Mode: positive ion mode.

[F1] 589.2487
[120.0811,31.6](C8H10N+) [130.0504,5.5](C5H8NO3+) [166.0863,92.6](C9H12NO2+) [167.0887,11.0] [232.0963,10.2](C13H14NO3+) [278.1034,17.6](C14H16NO5+) [295.1286,100.0](C14H19N2O5+) [296.1313,19.9]
ID: Composition C28H37N4O10+; not identified further. Likely class: Carboxylic acids and derivatives. Confidence 1.00. It comes off at 1.5 min.

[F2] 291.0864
[119.0493,8.8](C8H7O+) [123.0439,54.5](C7H7O2+) [139.0386,100.0](C7H7O3+) [140.0423,14.0] [143.0500,13.2](C10H7O+) [147.0430,25.7] [165.0537,8.5] [179.0723,12.3] [189.0578,11.9] [207.0640,17.7]
ID: Level 2: epicatechin | C15H14O6 | [M+H]+ | Oc1cc(O)c2c(c1)OC(c1ccc(O)c(O)c1)C(O)C2 Could also be 3`,4,4`,5,7-Pentahydroxyflavan (Oc1cc(O)c2c(c1)OC(c1ccc(O)c(O)c1)CC2O). Belongs to Phenylpropanoids and polyketides / Flavonoids. It comes off at 1.7 min.

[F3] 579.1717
[255.0650,100.0](C15H11O4+) [256.0691,13.6] [297.0742,4.2] [417.1174,19.9](C21H21O9+)
ID: Likely formula C27H30O14 ([M+H]+, ion C27H31O14+). Confidence 0.95. It comes off at 2.9 min.

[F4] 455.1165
[127.0396,4.5](C6H7O3+) [129.1017,4.3] [149.0184,7.3] [267.0844,4.4](C11H16NaO6+) [311.0704,11.1] [329.0844,29.5](C12H18NaO9+) [330.0904,4.9] [393.1152,12.8](C17H22NaO9+) [395.0963,14.0](C16H20NaO10+) [455.1163,100.0](C18H24NaO12+ (precursor))
ID: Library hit: Licoagroside B; C18H24O12; [M+Na]+; Cc1occc(=O)c1OC1OC(COC(=O)CC(C)(O)CC(=O)O)C(O)C(O)C1O. Regioisomers cannot be ruled out by MS2. Compound class: Lipids and lipid-like molecules > Saccharolipids. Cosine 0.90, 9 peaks. It comes off at 3.0 min.

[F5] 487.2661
[110.0716,98.6](C5H8N3+) [120.0823,12.2] [138.0667,12.2](C6H8N3O+) [212.1185,27.4](C13H14N3+) [240.1121,11.9] [257.1389,100.0] [258.1426,15.7] [285.1346,66.2](C15H17N4O2+) [286.1352,12.8] [380.2102,26.3]
ID: Likely formula C24H34N6O5 ([M+H]+, ion C24H35N6O5+). Likely class: Polypeptides. Confidence 0.97. It comes off at 3.1 min.
Candidates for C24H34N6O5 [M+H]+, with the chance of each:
CC(C)CC(NC(=O)C(Cc1ccccc1)NC(=O)C(N)Cc1cnc[nH]1)C(=O)NC(C)C(=O)O (in silico) 11%
CCC(C)C(NC(=O)C(Cc1ccccc1)NC(=O)C(N)Cc1cnc[nH]1)C(=O)NC(C)C(=O)O (in silico) 6%
other 83%

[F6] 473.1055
[84.0454,6.3] [127.0858,13.5] [136.0759,7.7] [155.0822,20.6] [185.0426,15.1](C6H10NaO5+) [265.0481,8.6](C14H10NaO4+) [311.0525,100.0](C15H12NaO6+) [312.0570,12.3] [345.0256,6.3](C16H9O9+) [473.1091,54.8](C21H22NaO11+ (precursor))
ID: Likely formula C21H22O11 ([M+Na]+, ion C21H22NaO11+). Confidence 0.93. It comes off at 3.1 min.

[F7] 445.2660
[72.0831,7.2] [86.0980,33.3] [183.1137,10.2](C9H15N2O2+) [187.1077,94.8](C8H15N2O3+) [188.1118,8.9] [201.1236,50.5](C9H17N2O3+) [215.1026,24.8](C9H15N2O4+) [217.1553,25.2](C10H21N2O3+) [229.1182,100.0](C10H17N2O4+) [230.1236,8.7]
ID: Likely formula C20H36N4O7 ([M+H]+, ion C20H37N4O7+). Likely class: Polypeptides. Confidence 0.93. It comes off at 3.4 min.

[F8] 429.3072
[86.0969,80.2](C5H12N+) [87.1006,6.3] [120.0792,4.7] [199.1808,100.0](C11H23N2O+) [200.1828,11.8] [203.1399,29.5](C9H19N2O3+) [227.1755,30.4](C12H23N2O2+) [427.1606,4.7]
ID: Likely formula C21H40N4O5 ([M+H]+, ion C21H41N4O5+). Confidence 0.96. It comes off at 3.7 min.

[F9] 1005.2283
[255.0651,100.0](C15H11O4+) [256.0685,16.5] [503.1184,43.4](C24H23O12+) [504.1218,11.0]
ID: Composition C48H45O24+; not identified further. Confidence 0.95. It comes off at 3.9 min.
Candidates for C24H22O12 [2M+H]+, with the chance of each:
Malonyldaidzin, O=C(O)CC(=O)OCC1OC(Oc2ccc3c(=O)c(-c4ccc(O)cc4)coc3c2)C(O)C(O)C1O 30%
O=C(O)CC(=O)OCC1OC(Oc2cc(O)c3c(=O)cc(-c4ccccc4)oc3c2)C(O)C(O)C1O 4%
other 66%

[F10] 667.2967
[337.1184,100.0](C19H17N2O4+) [338.1250,55.3](C16H20NO7+) [339.1329,28.2](C19H19N2O4+) [369.1444,30.2](C20H21N2O5+) [371.1584,14.1] [452.2175,25.5](C25H30N3O5+) [478.1987,55.5](C26H28N3O6+) [479.1979,17.8] [510.2232,41.0](C27H32N3O7+) [635.2700,15.6](C33H39N4O9+)
ID: Likely formula C34H42N4O10 ([M+H]+, ion C34H43N4O10+). Likely class: Tetrapyrroles and derivatives. Confidence 0.95. It comes off at 4.1 min.
Candidates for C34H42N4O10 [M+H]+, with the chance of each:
COC(=O)C1C(=O)c2c([nH]c(CC3NC(=O)C(C)=C3CCO)c2C)C1c1[nH]c(CC2NC(=O)C(C(O)CO)=C2C)c(C)c1CCC(=O)O (in silico) 16%
other 84%

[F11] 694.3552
[120.0810,51.5](C8H10N+) [212.1030,46.1](C9H14N3O3+) [245.1294,19.9](C14H17N2O2+) [300.1336,18.7] [341.1624,20.2](C18H21N4O3+) [342.1447,54.3](C18H20N3O4+) [359.1699,100.0] [360.1767,26.9] [472.2579,34.9] [694.3579,19.4](C35H48N7O8+ (precursor))
ID: Likely formula C35H47N7O8 ([M+H]+, ion C35H48N7O8+). Likely class: Polypeptides. Confidence 0.95. It comes off at 4.5 min.
Candidates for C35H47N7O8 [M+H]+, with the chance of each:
CCC(C)C(NC(=O)C(Cc1ccccc1)NC(=O)C1CCCN1C(=O)C(N)CC(N)=O)C(=O)NC(Cc1ccccc1)C(=O)NCC(=O)O (in silico) 5%
CC(C)CC(NC(=O)C(Cc1ccccc1)NC(=O)C1CCCN1C(=O)C(N)CC(N)=O)C(=O)NC(Cc1ccccc1)C(=O)NCC(=O)O (in silico) 5%
other 90%

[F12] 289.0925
[81.0356,10.2] [81.0708,8.7](C6H9+) [99.0449,11.9](C5H7O2+) [102.0931,7.1] [103.0396,9.4](C4H7O3+) [109.0294,20.0](C6H5O2+) [123.1166,5.3](C9H15+) [127.0398,100.0](C6H7O3+) [128.0424,7.7] [145.0513,15.1]
ID: Composition C12H17O8+; not identified further. Confidence 1.00. It comes off at 5.0 min.

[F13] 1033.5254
[145.0501,25.0](C6H9O4+) [163.0598,32.3](C6H11O5+) [231.1749,20.8](C16H23O+) [419.3287,35.0] [437.3411,100.0](C30H45O2+) [438.3466,23.9] [479.3525,22.4](C32H47O3+) [497.3636,98.9](C32H49O4+) [498.3688,28.8] [515.3749,52.1](C32H51O5+)
ID: Likely formula C50H80O22 ([M+H]+, ion C50H81O22+). Likely class: Prenol lipids. Confidence 0.97. It comes off at 5.1 min.

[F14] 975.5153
[141.0193,21.3](C6H5O4+) [145.0492,16.3](C6H9O4+) [159.0289,11.9](C6H7O5+) [163.0595,42.6](C6H11O5+) [421.3469,39.3](C30H45O+) [439.3582,97.0](C30H47O2+) [440.3604,33.1] [457.3686,100.0](C30H49O3+) [458.3736,34.6] [615.3883,15.0](C36H55O8+)
ID: Likely formula C48H78O20 ([M+H]+, ion C48H79O20+). Confidence 0.94. It comes off at 5.1 min.

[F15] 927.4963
[129.0553,8.8](C6H9O3+) [141.0192,17.1](C6H5O4+) [147.0673,9.1] [261.1850,15.1](C17H25O2+) [419.3313,21.6](C30H43O+) [437.3418,100.0](C30H45O2+) [438.3440,28.4] [455.3519,78.3](C30H47O3+) [456.3569,22.8] [613.3745,12.9](C36H53O8+)
ID: Likely formula C47H74O18 ([M+H]+, ion C47H75O18+). Likely class: Prenol lipids. Confidence 0.95. It comes off at 5.3 min.

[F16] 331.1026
[81.0352,8.8] [97.0294,12.0](C5H5O2+) [109.0289,86.1](C6H5O2+) [110.0321,5.4] [127.0396,100.0](C6H7O3+) [128.0430,5.3] [169.0480,11.0]
ID: Composition C14H19O9+; not identified further. Likely class: Carboxylic acids and derivatives. Confidence 1.00. It comes off at 5.4 min.
Candidates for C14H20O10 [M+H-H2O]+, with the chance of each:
CC(=O)OCC1OC(O)C(OC(C)=O)C(OC(C)=O)C1OC(C)=O 18%
other 82%

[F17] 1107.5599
[141.0175,17.7] [145.0505,12.0](C6H9O4+) [159.0288,13.7](C6H7O5+) [163.0602,26.6](C6H11O5+) [421.3462,64.6](C30H45O+) [422.3504,24.0] [439.3576,100.0](C30H47O2+) [440.3622,26.5] [457.3673,43.1](C30H49O3+) [458.3719,13.5]
ID: C53H86O24, [M+H]+: CC1(C)CC2C3=CCC4C5(C)CCC(OC6OC(C(=O)O)C(O)C(O)C6OC6OC(CO)C(O)C(O)C6O)C(C)(CO)C5CCC4(C)C3(C)CCC2(C)C(OC2OCC(O)C(OC3OC(CO)C(O)C(O)C3O)C2O)C1O or an isomer (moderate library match). (Lipids and lipid-like molecules / Prenol lipids). It comes off at 5.4 min.

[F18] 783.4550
[141.0185,40.1](C6H5O4+) [159.0302,15.0] [201.1630,12.6] [263.2017,13.6](C17H27O2+) [421.3465,54.8](C30H45O+) [422.3502,26.3] [439.3580,100.0](C30H47O2+) [440.3609,30.2] [457.3672,87.9](C30H49O3+) [458.3738,30.6](C30H50O3+•)
ID: Likely formula C41H66O14 ([M+H]+, ion C41H67O14+). Confidence 0.96. It comes off at 5.6 min.

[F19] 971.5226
[141.0182,16.5](C6H5O4+) [147.0652,13.3](C6H11O4+) [159.0300,10.5](C6H7O5+) [405.3520,27.5](C30H45+) [406.3565,8.2] [423.3627,100.0](C30H47O+) [424.3648,38.2] [451.3588,13.6](C31H47O2+) [469.3691,26.7](C31H49O3+) [581.3830,10.5](C36H53O6+)
ID: Likely formula C49H78O19 ([M+H]+, ion C49H79O19+). Confidence 0.95. It comes off at 6.4 min.

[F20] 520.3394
[86.0969,4.3](C5H12N+) [104.1084,21.9] [125.0013,8.0] [184.0736,100.0](C5H15NO4P+) [185.0764,5.0] [502.3287,4.1](C26H49NO6P+) [520.3413,23.2](C26H51NO7P+ (precursor))
ID: Lipid: LPC 18:2 (C26H50NO7P, [M+H]+). Double-bond position and branching are not determined. It comes off at 6.8 min.

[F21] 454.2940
[282.2803,15.3](C18H36NO+) [283.2816,5.0] [313.2743,100.0](C19H37O3+) [314.2779,24.8] [315.2789,4.4]
ID: Level 3: LPE 16:0 | C21H44NO7P | [M+H]+. It comes off at 7.0 min.

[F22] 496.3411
[104.1077,17.6](C5H14NO+) [125.0003,5.5](C2H6O4P+) [184.0738,100.0](C5H15NO4P+) [185.0784,6.4] [313.2733,4.9](C19H37O3+) [496.3424,16.1](C24H51NO7P+ (precursor))
ID: Level 3: LPC 16:0 | C24H50NO7P | [M+H]+. It comes off at 7.0 min.

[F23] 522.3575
[104.1081,21.6](C5H14NO+) [125.0002,6.5](C2H6O4P+) [184.0737,100.0](C5H15NO4P+) [504.3481,5.7](C26H51NO6P+) [522.3564,26.8](C26H53NO7P+ (precursor))
ID: Level 3: LPC 18:1 | C26H52NO7P | [M+H]+. It comes off at 7.2 min.

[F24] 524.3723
[86.0969,4.2](C5H12N+) [104.1079,26.1](C5H14NO+) [125.0001,5.3](C2H6O4P+) [184.0737,100.0](C5H15NO4P+) [185.0768,6.9] [341.3080,5.3] [506.3607,5.0](C26H53NO6P+) [524.3718,22.1](C26H55NO7P+ (precursor))
ID: Fragments are those of a lysophosphatidylcholine. Mass fits LPC 18:0, C26H54NO7P, as [M+H]+. The spectrum gives chain length, not branching or attachment site. It comes off at 7.7 min.

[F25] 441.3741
[107.0868,60.8] [109.1022,63.4](C8H13+) [133.1022,72.4](C10H13+) [149.1324,73.7](C11H17+) [161.1332,78.1](C12H17+) [163.1484,100.0](C12H19+) [175.1486,78.6](C13H19+) [203.1799,89.0](C15H23+) [215.1797,63.3](C16H23+) [229.1959,73.2](C17H25+)
ID: Soyaspongenol C, C30H48O2, [M+H]+, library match (level 2). SMILES C1=CC(C)(C)CC2C3=CCC4C5(C)CCC(O)C(C)(CO)C5CCC4(C)C3(C)CCC12C Regioisomers cannot be ruled out by MS2. Class: Lipids and lipid-like molecules / Prenol lipids. It comes off at 7.8 min.

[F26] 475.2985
[251.0475,89.4](C12H12O4P+) [252.0501,12.8] [307.1102,100.0](C16H20O4P+) [308.1139,15.7] [363.1738,90.3](C20H28O4P+) [364.1766,20.2] [365.1795,4.1] [419.2378,6.0](C24H36O4P+)
ID: Likely formula C28H43O4P ([M+H]+, ion C28H44O4P+). Likely class: Organic phosphoric acids and derivatives. Confidence 0.90. It comes off at 8.2 min.
Candidates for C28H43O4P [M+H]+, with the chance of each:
bis(2,4-ditert-butylphenyl) hydrogen phosphate, CC(C)(C)c1ccc(OP(=O)(O)Oc2ccc(C(C)(C)C)cc2C(C)(C)C)c(C(C)(C)C)c1 30%
bis(2,6-ditert-butylphenyl) hydrogen phosphate, CC(C)(C)c1cccc(C(C)(C)C)c1OP(=O)(O)Oc1c(C(C)(C)C)cccc1C(C)(C)C 7%
CC(C)(C)CC(C)(C)c1ccc(OP(=O)(O)Oc2ccc(C(C)(C)CC(C)(C)C)cc2)cc1 4%
bis(3,5-ditert-butylphenyl) hydrogen phosphate, CC(C)(C)c1cc(OP(=O)(O)Oc2cc(C(C)(C)C)cc(C(C)(C)C)c2)cc(C(C)(C)C)c1 3%
other 56%

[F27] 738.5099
[163.1514,4.2] [261.2208,12.0](C18H29O+) [306.2835,5.8] [317.2502,6.8] [337.2769,6.2] [381.2999,94.8](C23H41O4+) [382.3030,25.6] [597.4915,100.0](C39H65O4+) [598.4934,43.8] [599.4990,11.7]
ID: PE 36:5, C41H72NO8P, [M+H]+; phosphatidylethanolamine by its class-specific fragments. It comes off at 9.1 min.

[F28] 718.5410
[95.0844,5.9] [123.0473,4.6] [123.1137,4.8] [239.2372,10.4](C16H31O+) [265.2517,5.8](C18H33O+) [275.1996,4.6](C18H27O2+) [577.5235,100.0](C37H69O4+) [578.5253,41.6] [579.5255,11.5] [623.5045,5.1](C34H72O7P+)
ID: Fragments are those of a phosphatidylethanolamine. Mass fits PE 34:1, C39H76NO8P, as [M+H]+. It comes off at 9.3 min.

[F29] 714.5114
[95.0873,6.4] [239.2391,6.5] [261.2232,5.9](C18H29O+) [304.2680,6.4] [313.2782,6.4] [317.2499,11.3](C21H33O2+) [573.4916,100.0](C37H65O4+) [574.4947,41.3] [575.4971,9.3] [577.5250,15.0]
ID: PE 34:3, C39H72NO8P, [M+H]+; phosphatidylethanolamine by its class-specific fragments. It comes off at 9.5 min.

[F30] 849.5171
[179.1439,7.8](C12H19O+) [277.2184,26.3] [295.2289,7.2](C18H31O3+) [313.2755,9.1](C19H37O3+) [571.4772,17.7] [572.4791,11.3](C37H64O4+•) [589.4882,100.0] [590.4918,46.0] [591.4950,9.6] [846.5859,9.7]
ID: Likely formula C43H77O14P ([M+H]+, ion C43H78O14P+). Likely class: Glycerophospholipids. Confidence 0.92. It comes off at 9.6 min.

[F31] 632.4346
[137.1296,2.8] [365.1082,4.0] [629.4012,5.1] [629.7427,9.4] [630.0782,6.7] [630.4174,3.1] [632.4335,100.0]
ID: Not annotated. It comes off at 9.8 min.

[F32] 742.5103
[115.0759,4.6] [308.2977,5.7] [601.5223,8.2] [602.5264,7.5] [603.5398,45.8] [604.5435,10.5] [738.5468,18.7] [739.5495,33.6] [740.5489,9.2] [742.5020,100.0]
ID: Unknown. It comes off at 10.0 min.

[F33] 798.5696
[184.0752,100.0](C12H10NO+) [185.0785,6.2] [519.2975,8.6]
ID: Likely formula C44H80NO9P ([M+H]+, ion C44H81NO9P+). Likely class: Glycerophospholipids. Confidence 0.92. It comes off at 10.1 min.

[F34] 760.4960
[120.9680,26.7](C2H2O4P+) [164.0104,68.1](C4H7NO4P+) [184.0752,100.0](C12H10NO+) [597.4939,38.2](C42H63NO+•) [598.4972,11.0] [619.4772,63.6](C37H66NO4P+•) [620.4782,29.1] [717.4536,33.7](C41H66O8P+) [718.4567,18.5](C41H67O8P+•) [760.4960,61.6](C43H71NO8P+ (precursor))
ID: Level 4: C43H71NO8P+. It comes off at 10.2 min.

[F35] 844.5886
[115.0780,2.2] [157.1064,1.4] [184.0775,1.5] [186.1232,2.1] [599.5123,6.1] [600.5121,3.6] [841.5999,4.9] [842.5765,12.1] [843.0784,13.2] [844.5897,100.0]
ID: No annotation. It comes off at 10.5 min.

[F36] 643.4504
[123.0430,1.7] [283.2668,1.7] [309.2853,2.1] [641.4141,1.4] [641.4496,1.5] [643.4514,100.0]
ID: No confident match or formula. It comes off at 11.1 min.

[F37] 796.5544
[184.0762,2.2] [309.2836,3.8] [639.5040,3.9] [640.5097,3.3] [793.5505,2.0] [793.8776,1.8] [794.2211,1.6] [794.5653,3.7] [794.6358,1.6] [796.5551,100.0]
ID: No confident match or formula. It comes off at 11.5 min.

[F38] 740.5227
[263.2382,9.9](C18H31O+) [306.2815,5.5](C20H36NO+) [337.2752,6.3](C21H37O3+) [599.5050,100.0](C39H67O4+) [600.5098,42.8] [601.5106,9.8]
ID: phosphatidylethanolamine; PE 36:4; C41H74NO8P; [M+H]+. Sum composition; the individual chains are not resolved. It comes off at 13.1 min.

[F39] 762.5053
[120.9670,41.6] [164.0086,100.0](C2H8NNaO4P+) [439.2225,12.2](C21H37NaO6P+) [599.5040,53.0] [600.5065,25.9] [621.4857,86.2](C39H66NaO4+) [622.4898,37.9] [719.4623,47.4](C39H69NaO8P+) [720.4668,20.2] [762.5052,91.8](C41H74NNaO8P+ (precursor))
ID: Likely formula C41H74NO8P ([M+Na]+, ion C41H74NNaO8P+). Likely class: Glycerophospholipids. Confidence 0.95. It comes off at 13.1 min.

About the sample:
Source given for the study: food metagenome
Instrument: maXis
Study design: A survey of commercially available and homemade beverages (beer, wine, spirits, coffee, tea, milk, juices, soda, kombucha) profiled by untargeted LC-MS/MS for a global foodomics reference. Samples are different beverage types without designed replicates or interventions.
Extract: ethanol extraction
Method: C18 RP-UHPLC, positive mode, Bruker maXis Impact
Material: strawberry protein shake
Beverage category: complex
Study: GFOP beverage
